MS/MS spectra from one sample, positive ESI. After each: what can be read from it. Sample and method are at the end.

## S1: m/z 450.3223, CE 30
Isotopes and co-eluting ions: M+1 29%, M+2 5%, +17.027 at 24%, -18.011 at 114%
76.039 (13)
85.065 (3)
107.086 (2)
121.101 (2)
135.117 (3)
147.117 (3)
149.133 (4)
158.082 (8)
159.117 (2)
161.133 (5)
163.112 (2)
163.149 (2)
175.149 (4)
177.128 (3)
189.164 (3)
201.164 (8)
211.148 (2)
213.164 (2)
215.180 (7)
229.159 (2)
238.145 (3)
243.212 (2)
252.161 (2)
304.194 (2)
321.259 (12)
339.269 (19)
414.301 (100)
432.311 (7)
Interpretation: Glycoursodeoxycholic acid, C26H43NO5, [M+H]+, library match (level 2). SMILES C1C(O)C2C(CCC3(C)C(C(C)CCC(=O)NCC(=O)O)CCC23)C2(C)CCC(O)CC12 Could also be glycodeoxycholic acid (CC(CCC(=O)NCC(=O)O)C1CCC2C3CCC4CC(O)CCC4(C)C3CC(O)C12C). Class: Lipids and lipid-like molecules > Steroids and steroid derivatives. Retention 4.9 min.

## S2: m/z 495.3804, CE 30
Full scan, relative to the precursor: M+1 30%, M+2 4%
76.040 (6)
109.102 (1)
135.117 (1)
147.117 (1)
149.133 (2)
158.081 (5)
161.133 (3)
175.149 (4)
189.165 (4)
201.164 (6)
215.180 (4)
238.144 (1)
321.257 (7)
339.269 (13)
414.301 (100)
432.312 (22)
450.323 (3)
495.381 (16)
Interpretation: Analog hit: Glycoursodeoxycholic acid | CC(CCC(=O)NCC(=O)O)C1CCC2C3C(O)CC4CC(O)CCC4(C)C3CCC12C | [M+NH4]+ | delta +28.0313 | +C2H4. Formula C28H47NO5, [M+NH4]+. Treat the relationship as a lead only. Retention 4.9 min.

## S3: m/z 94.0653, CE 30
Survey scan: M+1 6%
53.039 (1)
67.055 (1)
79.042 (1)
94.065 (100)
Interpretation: The ion is C6H8N+. Class: Pyridines and derivatives. Retention 4.9 min.

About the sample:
MS platform: Thermo Q Exactive Plus Orbitrap
Run type: pooled QC
Method: HILIC, positive mode
Run details: material: Jejunum
Title: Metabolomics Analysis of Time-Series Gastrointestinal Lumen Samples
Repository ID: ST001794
